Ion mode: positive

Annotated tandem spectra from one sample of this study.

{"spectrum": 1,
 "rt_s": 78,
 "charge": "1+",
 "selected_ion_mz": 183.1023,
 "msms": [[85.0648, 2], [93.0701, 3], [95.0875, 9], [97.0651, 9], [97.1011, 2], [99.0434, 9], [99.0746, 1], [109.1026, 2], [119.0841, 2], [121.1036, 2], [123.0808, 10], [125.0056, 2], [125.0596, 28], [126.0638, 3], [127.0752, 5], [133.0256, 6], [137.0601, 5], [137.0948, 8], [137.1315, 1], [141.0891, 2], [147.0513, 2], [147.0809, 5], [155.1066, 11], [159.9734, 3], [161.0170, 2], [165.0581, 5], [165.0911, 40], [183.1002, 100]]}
Ion C10H15O3+, likely [M+H]+ of C10H14O3; structure open.
Peak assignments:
  183.1002: precursor
  165.0911: C10H13O2+ (H2O lost)
  155.1066: C9H15O2+ (CO lost)
  147.0809: C10H11O+ (2 H2O lost)
  137.0601: C8H9O2+ (C2H6O lost)
  127.0752: C7H11O2+ (C3H4O lost)
  125.0596: C7H9O2+ (C3H6O lost)
  123.0808: C8H11O+ (C2H4O2 lost)
  99.0434: C5H7O2+ (C5H8O lost)
  97.0651: C6H9O+ (C4H6O2 lost)
  93.0701: C7H9+ (C3H6O3 lost)
  85.0648: C5H9O+ (C5H6O2 lost)

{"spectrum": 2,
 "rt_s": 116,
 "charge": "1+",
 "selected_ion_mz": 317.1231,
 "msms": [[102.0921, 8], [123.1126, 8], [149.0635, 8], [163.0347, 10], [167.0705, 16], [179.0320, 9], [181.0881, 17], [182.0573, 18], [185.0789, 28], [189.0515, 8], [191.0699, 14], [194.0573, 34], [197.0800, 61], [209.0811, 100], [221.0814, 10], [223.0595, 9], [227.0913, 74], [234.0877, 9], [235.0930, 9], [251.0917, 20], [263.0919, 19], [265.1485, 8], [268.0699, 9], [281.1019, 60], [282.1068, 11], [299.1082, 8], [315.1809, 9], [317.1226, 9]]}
Composition C14H21O8+; not identified further. Possibly formed in the source.
Peak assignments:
  317.1226: precursor
  281.1019: C14H17O6+ (2 H2O lost)
  263.0919: C14H15O5+ (3 H2O lost)
  251.0917: C13H15O5+ (CH6O3 lost)
  227.0913: C11H15O5+ (C3H6O3 lost)
  223.0595: C11H11O5+ (C3H10O3 lost)
  209.0811: C11H13O4+
  197.0800: C10H13O4+
  194.0573: C10H10O4+•
  191.0699: C11H11O3+
  182.0573: C9H10O4+•
  167.0705: C9H11O3+

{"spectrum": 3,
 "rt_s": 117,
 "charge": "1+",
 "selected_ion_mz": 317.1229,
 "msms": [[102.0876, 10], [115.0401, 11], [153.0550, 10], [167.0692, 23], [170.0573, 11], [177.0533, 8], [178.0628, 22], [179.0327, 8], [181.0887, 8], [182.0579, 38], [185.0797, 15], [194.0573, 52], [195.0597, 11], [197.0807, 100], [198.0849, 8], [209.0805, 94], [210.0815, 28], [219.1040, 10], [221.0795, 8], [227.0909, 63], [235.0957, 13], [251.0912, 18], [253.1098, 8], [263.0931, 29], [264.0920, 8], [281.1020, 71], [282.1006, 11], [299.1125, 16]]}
Composition C14H21O8+; not identified further. Possibly formed in the source.
Peak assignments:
  299.1125: C14H19O7+ (H2O lost)
  281.1020: C14H17O6+ (2 H2O lost)
  251.0912: C13H15O5+ (CH6O3 lost)
  235.0957: C13H15O4+ (CH6O4 lost)
  227.0909: C11H15O5+ (C3H6O3 lost)
  221.0795: C12H13O4+ (C2H8O4 lost)
  209.0805: C11H13O4+
  197.0807: C10H13O4+
  194.0573: C10H10O4+•
  185.0797: C9H13O4+
  182.0579: C9H10O4+•
  178.0628: C10H10O3+•
  170.0573: C8H10O4+•
  167.0692: C9H11O3+
  153.0550: C8H9O3+

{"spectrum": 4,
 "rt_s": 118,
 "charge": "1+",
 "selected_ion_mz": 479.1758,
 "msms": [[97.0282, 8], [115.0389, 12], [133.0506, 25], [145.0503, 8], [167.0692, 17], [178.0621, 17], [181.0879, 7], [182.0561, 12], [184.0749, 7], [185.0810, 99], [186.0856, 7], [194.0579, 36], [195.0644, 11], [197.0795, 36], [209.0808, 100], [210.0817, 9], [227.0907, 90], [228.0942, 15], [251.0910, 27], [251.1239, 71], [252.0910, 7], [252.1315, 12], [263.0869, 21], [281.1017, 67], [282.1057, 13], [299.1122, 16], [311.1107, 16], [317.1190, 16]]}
C20H30O13, [M+H]+: Kelampayoside A or an isomer (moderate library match). COc1cc(OC2OC(COC3OCC(O)(CO)C3O)C(O)C(O)C2O)cc(OC)c1OC The spectrum does not separate it from 2-[(3,4,5-trihydroxyoxan-2-yl)oxymethyl]-6-(3,4,5-trimethoxyphenoxy)oxane-3,4,5-triol (COc1cc(OC2OC(COC3OCC(O)C(O)C3O)C(O)C(O)C2O)cc(OC)c1OC). Belongs to Organooxygen compounds.
Peak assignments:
  311.1107: C15H19O7+
  299.1122: C14H19O7+
  281.1017: C14H17O6+
  251.0910: C13H15O5+
  227.0907: C11H15O5+
  209.0808: C11H13O4+
  197.0795: C10H13O4+
  195.0644: C10H11O4+
  194.0579: C10H10O4+•
  185.0810: C9H13O4+
  182.0561: C9H10O4+•
  178.0621: C10H10O3+•
  167.0692: C9H11O3+
  115.0389: C5H7O3+
  97.0282: C5H5O2+

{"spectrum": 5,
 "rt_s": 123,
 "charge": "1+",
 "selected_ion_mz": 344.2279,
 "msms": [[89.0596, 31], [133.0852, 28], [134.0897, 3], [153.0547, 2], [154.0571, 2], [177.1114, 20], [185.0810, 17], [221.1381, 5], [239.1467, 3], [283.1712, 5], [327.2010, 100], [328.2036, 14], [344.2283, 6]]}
Best structure, with high confidence: heptaethylene glycol, OCCOCCOCCOCCOCCOCCOCCO (C14H30O8, [M+NH4]+). Class: Organooxygen compounds.
Peak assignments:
  344.2283: precursor
  327.2010: C14H31O8+ (NH3 lost)
  185.0810: C9H13O4+
  177.1114: C8H17O4+ (piece *CCOCCOCCOCCO)
  133.0852: C6H13O3+ (piece *CCOCCOCCO)
  89.0596: C4H9O2+ (piece *CCOCCO)
Ranked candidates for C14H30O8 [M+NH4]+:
  97% heptaethylene glycol, OCCOCCOCCOCCOCCOCCOCCO
  3% none of these

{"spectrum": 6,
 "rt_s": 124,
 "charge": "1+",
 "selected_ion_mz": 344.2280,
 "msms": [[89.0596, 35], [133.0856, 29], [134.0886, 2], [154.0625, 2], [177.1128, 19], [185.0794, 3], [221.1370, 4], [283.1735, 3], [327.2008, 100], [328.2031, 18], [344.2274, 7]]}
Best structure, with high confidence: heptaethylene glycol, OCCOCCOCCOCCOCCOCCOCCO (C14H30O8, [M+NH4]+). Class: Organooxygen compounds.
Peak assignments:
  344.2274: precursor
  327.2008: C14H31O8+ (NH3 lost)
  133.0856: C6H13O3+ (piece *CCOCCOCCO)
  89.0596: C4H9O2+ (piece *CCOCCO)
Ranked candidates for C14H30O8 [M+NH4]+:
  97% heptaethylene glycol, OCCOCCOCCOCCOCCOCCOCCO
  3% none of these

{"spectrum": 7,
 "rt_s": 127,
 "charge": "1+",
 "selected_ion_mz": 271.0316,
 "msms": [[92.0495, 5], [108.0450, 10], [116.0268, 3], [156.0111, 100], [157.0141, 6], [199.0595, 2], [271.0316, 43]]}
Level 2: sulfamethizole | C9H10N4O2S2 | [M+H]+ | Cc1nnc(NS(=O)(=O)c2ccc(N)cc2)s1. Class: Benzene and substituted derivatives.
Peak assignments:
  271.0316: precursor
  156.0111: C6H6NO2S+ (piece *S(=O)(=O)c1ccc(N)cc1)
  116.0268: C3H6N3S+
  108.0450: C6H6NO+
  92.0495: C6H6N+ (piece *c1ccc(N)cc1)

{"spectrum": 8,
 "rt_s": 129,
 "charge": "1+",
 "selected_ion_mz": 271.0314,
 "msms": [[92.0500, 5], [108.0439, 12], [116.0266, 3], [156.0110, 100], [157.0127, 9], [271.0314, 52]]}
Neutral formula C9H10N4O2S2 ([M+H]+); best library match sulfamethizole, SMILES c1cc(N)ccc1S(=O)(=O)Nc1nnc(C)s1. Compound class: Benzene and substituted derivatives.
Peak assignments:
  271.0314: precursor
  156.0110: C6H6NO2S+ (piece *S(=O)(=O)c1ccc(N)cc1)
  116.0266: C3H6N3S+
  108.0439: C6H6NO+
  92.0500: C6H6N+ (piece *c1ccc(N)cc1)

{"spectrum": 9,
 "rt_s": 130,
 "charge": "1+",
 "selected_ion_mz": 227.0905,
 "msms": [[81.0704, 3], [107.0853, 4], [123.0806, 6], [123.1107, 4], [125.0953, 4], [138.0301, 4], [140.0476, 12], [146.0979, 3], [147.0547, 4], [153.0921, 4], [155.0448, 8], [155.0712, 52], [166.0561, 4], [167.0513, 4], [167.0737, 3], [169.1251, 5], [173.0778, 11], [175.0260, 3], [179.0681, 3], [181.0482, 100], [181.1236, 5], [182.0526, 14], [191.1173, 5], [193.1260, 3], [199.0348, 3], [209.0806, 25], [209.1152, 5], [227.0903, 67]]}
Ion C11H15O5+, likely [M+H]+ of C11H14O5; structure open. Class: Organooxygen compounds.
Peak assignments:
  227.0903: precursor
  209.0806: C11H13O4+ (H2O lost)
  181.0482: C9H9O4+ (C2H6O lost)
  125.0953: C8H13O+
  123.0806: C8H11O+
Ranked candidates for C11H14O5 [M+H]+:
  33% COc1cc(C(=O)CCO)cc(OC)c1O
  15% 3-hydroxy-1-(2-hydroxy-4,5-dimethoxyphenyl)propan-1-one, COc1cc(O)c(C(=O)CCO)cc1OC
  6% 3-hydroxy-1-(3-hydroxy-4,5-dimethoxyphenyl)propan-1-one, COc1cc(C(=O)CCO)cc(O)c1OC
  3% 3-hydroxy-1-(2-hydroxy-4,6-dimethoxyphenyl)propan-1-one, COc1cc(O)c(C(=O)CCO)c(OC)c1
  43% none of these

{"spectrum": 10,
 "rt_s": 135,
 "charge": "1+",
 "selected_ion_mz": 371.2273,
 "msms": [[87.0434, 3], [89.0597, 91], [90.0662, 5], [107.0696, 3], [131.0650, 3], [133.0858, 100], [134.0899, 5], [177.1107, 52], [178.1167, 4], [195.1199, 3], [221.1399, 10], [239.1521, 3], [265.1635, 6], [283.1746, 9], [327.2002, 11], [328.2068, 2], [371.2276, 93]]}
Best structure, with high confidence: Octaethylene glycol, OCCOCCOCCOCCOCCOCCOCCOCCO (C16H34O9, [M+H]+). Class: Organooxygen compounds.
Peak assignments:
  371.2276: precursor
  327.2002: C14H31O8+ (C2H4O lost)
  283.1746: C12H27O7+ (piece *OCCOCCOCCOCCOCCOCCO)
  265.1635: C12H25O6+ (piece *CCOCCOCCOCCOCCOCCO)
  133.0858: C6H13O3+ (piece *CCOCCOCCO)
  89.0597: C4H9O2+ (piece *CCOCCO)
Ranked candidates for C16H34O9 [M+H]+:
  90% Octaethylene glycol, OCCOCCOCCOCCOCCOCCOCCOCCO
  10% none of these

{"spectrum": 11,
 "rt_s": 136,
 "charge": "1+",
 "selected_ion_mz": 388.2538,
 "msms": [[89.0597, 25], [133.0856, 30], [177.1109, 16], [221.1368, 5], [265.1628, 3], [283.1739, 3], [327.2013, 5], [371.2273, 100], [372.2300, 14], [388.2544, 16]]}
Best structure, with high confidence: Octaethylene glycol, OCCOCCOCCOCCOCCOCCOCCOCCO (C16H34O9, [M+NH4]+). Class: Organooxygen compounds.
Peak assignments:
  388.2544: precursor
  371.2273: C16H35O9+ (NH3 lost)
  327.2013: C14H31O8+ (piece *OCCOCCOCCOCCOCCOCCOCCO)
  177.1109: C8H17O4+ (piece *CCOCCOCCOCCO)
  133.0856: C6H13O3+ (piece *CCOCCOCCO)
  89.0597: C4H9O2+ (piece *CCOCCO)
Ranked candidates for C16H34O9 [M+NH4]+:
  91% Octaethylene glycol, OCCOCCOCCOCCOCCOCCOCCOCCO
  9% none of these

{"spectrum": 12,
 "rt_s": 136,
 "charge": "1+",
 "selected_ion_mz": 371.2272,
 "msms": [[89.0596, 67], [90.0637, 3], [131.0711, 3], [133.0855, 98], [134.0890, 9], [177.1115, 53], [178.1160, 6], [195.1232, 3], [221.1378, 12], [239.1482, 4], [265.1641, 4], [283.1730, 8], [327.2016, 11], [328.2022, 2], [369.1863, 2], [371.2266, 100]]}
Composition C16H35O9+; not identified further. Class: Organooxygen compounds.
Peak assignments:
  371.2266: precursor
  327.2016: C14H31O8+ (C2H4O lost)
  221.1378: C10H21O5+
  177.1115: C8H17O4+
  133.0855: C6H13O3+
  89.0596: C4H9O2+

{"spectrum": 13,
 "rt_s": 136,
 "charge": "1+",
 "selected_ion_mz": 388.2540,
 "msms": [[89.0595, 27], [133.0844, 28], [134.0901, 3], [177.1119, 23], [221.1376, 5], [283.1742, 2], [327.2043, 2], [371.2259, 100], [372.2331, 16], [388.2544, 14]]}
Best structure, with high confidence: Octaethylene glycol, OCCOCCOCCOCCOCCOCCOCCOCCO (C16H34O9, [M+NH4]+). Class: Organooxygen compounds.
Peak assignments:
  388.2544: precursor
  371.2259: C16H35O9+ (NH3 lost)
  177.1119: C8H17O4+ (piece *CCOCCOCCOCCO)
  89.0595: C4H9O2+ (piece *CCOCCO)
Ranked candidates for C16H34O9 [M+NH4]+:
  91% Octaethylene glycol, OCCOCCOCCOCCOCCOCCOCCOCCO
  9% none of these

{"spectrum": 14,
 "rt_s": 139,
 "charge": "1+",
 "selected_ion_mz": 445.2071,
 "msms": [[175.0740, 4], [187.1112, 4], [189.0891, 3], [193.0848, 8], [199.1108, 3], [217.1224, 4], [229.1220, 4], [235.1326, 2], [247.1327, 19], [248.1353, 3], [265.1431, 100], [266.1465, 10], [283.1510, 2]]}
Level 2: C21H32O10 | [M+H]+ | CC(C=CC1(O)C2(C)COC1(C)CC(OC1OC(CO)C(O)C(O)C1O)C2)=CC(=O)O No standard was run, so an isomer is possible. (Prenol lipids).
Peak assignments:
  265.1431: C15H21O4+
  247.1327: C15H19O3+
  235.1326: C14H19O3+
  229.1220: C15H17O2+
  217.1224: C14H17O2+
  199.1108: C14H15O+
  193.0848: C11H13O3+
  187.1112: C13H15O+

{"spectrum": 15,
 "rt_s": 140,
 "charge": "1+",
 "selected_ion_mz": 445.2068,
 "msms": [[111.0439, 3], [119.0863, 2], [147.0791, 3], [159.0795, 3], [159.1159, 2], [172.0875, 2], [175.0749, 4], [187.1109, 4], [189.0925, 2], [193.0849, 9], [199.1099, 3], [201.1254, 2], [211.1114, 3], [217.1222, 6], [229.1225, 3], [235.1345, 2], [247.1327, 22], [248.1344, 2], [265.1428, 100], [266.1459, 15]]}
[M+H]+ of C21H32O10; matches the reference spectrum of CC(C=CC1(O)C2(C)COC1(C)CC(OC1OC(CO)C(O)C(O)C1O)C2)=CC(=O)O. No standard was run, so an isomer is possible. Class: Prenol lipids.
Peak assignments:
  265.1428: C15H21O4+
  247.1327: C15H19O3+
  229.1225: C15H17O2+
  217.1222: C14H17O2+
  211.1114: C15H15O+
  193.0849: C11H13O3+
  187.1109: C13H15O+
  175.0749: C11H11O2+
  159.1159: C12H15+
  159.0795: C11H11O+
  119.0863: C9H11+
  111.0439: C6H7O2+

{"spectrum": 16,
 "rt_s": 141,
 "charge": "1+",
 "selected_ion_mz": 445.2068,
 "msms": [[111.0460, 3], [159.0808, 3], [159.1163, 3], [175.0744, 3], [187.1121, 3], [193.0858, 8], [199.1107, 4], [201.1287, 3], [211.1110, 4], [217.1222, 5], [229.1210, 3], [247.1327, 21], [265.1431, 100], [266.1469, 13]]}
[M+H]+ of C21H32O10; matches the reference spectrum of CC(C=CC1(O)C2(C)COC1(C)CC(OC1OC(CO)C(O)C(O)C1O)C2)=CC(=O)O. No standard was run, so an isomer is possible. (Prenol lipids).
Peak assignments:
  265.1431: C15H21O4+
  247.1327: C15H19O3+
  229.1210: C15H17O2+
  217.1222: C14H17O2+
  211.1110: C15H15O+
  199.1107: C14H15O+
  193.0858: C11H13O3+
  187.1121: C13H15O+

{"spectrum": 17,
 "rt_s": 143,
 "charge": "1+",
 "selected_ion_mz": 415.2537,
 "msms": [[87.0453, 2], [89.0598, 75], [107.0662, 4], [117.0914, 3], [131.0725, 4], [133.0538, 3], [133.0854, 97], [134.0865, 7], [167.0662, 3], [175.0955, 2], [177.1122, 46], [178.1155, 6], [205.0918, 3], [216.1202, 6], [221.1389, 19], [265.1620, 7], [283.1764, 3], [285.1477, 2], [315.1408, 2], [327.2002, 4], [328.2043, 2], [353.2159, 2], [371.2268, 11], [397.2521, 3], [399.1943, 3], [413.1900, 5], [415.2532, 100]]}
Nonaethylene glycol, C18H38O10, [M+H]+, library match (level 2). SMILES OCCOCCOCCOCCOCCOCCOCCOCCOCCO. Belongs to Organic oxygen compounds > Organooxygen compounds.
Peak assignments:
  415.2532: precursor
  371.2268: C16H35O9+ (C2H4O lost)
  353.2159: C16H33O8+ (piece *CCOCCOCCOCCOCCOCCOCCOCCO)
  327.2002: C14H31O8+ (piece *OCCOCCOCCOCCOCCOCCOCCO)
  221.1389: C10H21O5+ (piece *CCOCCOCCOCCOCCO)
  177.1122: C8H17O4+ (piece *CCOCCOCCOCCO)
  175.0955: C8H15O4+
  133.0854: C6H13O3+ (piece *CCOCCOCCO)
  89.0598: C4H9O2+ (piece *CCOCCO)

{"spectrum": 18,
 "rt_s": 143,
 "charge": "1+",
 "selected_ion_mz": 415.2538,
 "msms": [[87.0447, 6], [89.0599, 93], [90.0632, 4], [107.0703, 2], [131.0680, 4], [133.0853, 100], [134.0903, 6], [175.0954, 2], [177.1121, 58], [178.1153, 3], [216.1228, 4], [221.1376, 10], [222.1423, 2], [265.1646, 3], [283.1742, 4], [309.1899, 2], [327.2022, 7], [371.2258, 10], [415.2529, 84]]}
Neutral formula C18H38O10 ([M+H]+); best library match Nonaethylene glycol, SMILES OCCOCCOCCOCCOCCOCCOCCOCCOCCO. Compound class: Organic oxygen compounds / Organooxygen compounds.
Peak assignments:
  415.2529: precursor
  371.2258: C16H35O9+ (C2H4O lost)
  327.2022: C14H31O8+ (piece *OCCOCCOCCOCCOCCOCCOCCO)
  309.1899: C14H29O7+ (piece *CCOCCOCCOCCOCCOCCOCCO)
  283.1742: C12H27O7+ (piece *OCCOCCOCCOCCOCCOCCO)
  265.1646: C12H25O6+ (piece *CCOCCOCCOCCOCCOCCO)
  221.1376: C10H21O5+ (piece *CCOCCOCCOCCOCCO)
  177.1121: C8H17O4+ (piece *CCOCCOCCOCCO)
  175.0954: C8H15O4+
  133.0853: C6H13O3+ (piece *CCOCCOCCO)
  107.0703: C4H11O3+ (piece *OCCOCCO)
  89.0599: C4H9O2+ (piece *CCOCCO)
  87.0447: C4H7O2+

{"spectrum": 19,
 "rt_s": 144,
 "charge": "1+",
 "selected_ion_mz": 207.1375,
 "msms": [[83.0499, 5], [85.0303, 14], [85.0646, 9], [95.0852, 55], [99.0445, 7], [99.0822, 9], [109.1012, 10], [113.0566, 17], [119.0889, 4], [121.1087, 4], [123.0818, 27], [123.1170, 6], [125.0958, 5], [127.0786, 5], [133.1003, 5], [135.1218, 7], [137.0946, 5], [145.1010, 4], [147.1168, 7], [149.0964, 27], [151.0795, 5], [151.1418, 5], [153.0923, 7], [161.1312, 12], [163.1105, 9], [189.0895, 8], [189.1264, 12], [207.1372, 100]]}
Composition C13H19O2+; not identified further.
Peak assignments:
  207.1372: precursor
  189.1264: C13H17O+ (H2O lost)
  163.1105: C11H15O+ (C2H4O lost)
  161.1312: C12H17+ (CH2O2 lost)
  149.0964: C10H13O+ (C3H6O lost)
  147.1168: C11H15+ (C2H4O2 lost)
  145.1010: C11H13+ (C2H6O2 lost)
  133.1003: C10H13+ (C3H6O2 lost)
  125.0958: C8H13O+ (C5H6O lost)
  123.1170: C9H15+ (C4H4O2 lost)
  109.1012: C8H13+ (C5H6O2 lost)
  99.0445: C5H7O2+
  95.0852: C7H11+
  85.0646: C5H9O+
  83.0499: C5H7O+
Ranked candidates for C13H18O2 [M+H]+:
  10% CC12CCC(O)C3OC31CC=C1CCC12
  10% 4-Oxo-b-ionone, CC(=O)C=CC1=C(C)C(=O)CCC1(C)C
  7% 3,5,5-trimethyl-4-[(E)-3-oxobut-1-enyl]cyclohex-2-en-1-one, CC(=O)C=CC1C(C)=CC(=O)CC1(C)C
  5% C=C(C)C1CCC(C)(c2ccc(C)o2)O1
  68% none of these

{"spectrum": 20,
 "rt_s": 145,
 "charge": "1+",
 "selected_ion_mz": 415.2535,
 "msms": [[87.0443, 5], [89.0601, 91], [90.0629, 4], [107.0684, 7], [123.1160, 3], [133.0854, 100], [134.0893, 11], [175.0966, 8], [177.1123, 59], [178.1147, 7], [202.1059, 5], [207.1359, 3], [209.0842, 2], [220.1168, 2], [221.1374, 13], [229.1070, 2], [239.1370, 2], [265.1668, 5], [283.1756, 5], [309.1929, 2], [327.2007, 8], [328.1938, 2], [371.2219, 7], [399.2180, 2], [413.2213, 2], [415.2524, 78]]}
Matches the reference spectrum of Nonaethylene glycol. Formula C18H38O10, ion [M+H]+, structure OCCOCCOCCOCCOCCOCCOCCOCCOCCO. (Organic oxygen compounds > Organooxygen compounds).
Peak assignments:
  415.2524: precursor
  327.2007: C14H31O8+ (piece *OCCOCCOCCOCCOCCOCCOCCO)
  283.1756: C12H27O7+ (piece *OCCOCCOCCOCCOCCOCCO)
  221.1374: C10H21O5+ (piece *CCOCCOCCOCCOCCO)
  177.1123: C8H17O4+ (piece *CCOCCOCCOCCO)
  175.0966: C8H15O4+
  133.0854: C6H13O3+ (piece *CCOCCOCCO)
  89.0601: C4H9O2+ (piece *CCOCCO)
  87.0443: C4H7O2+
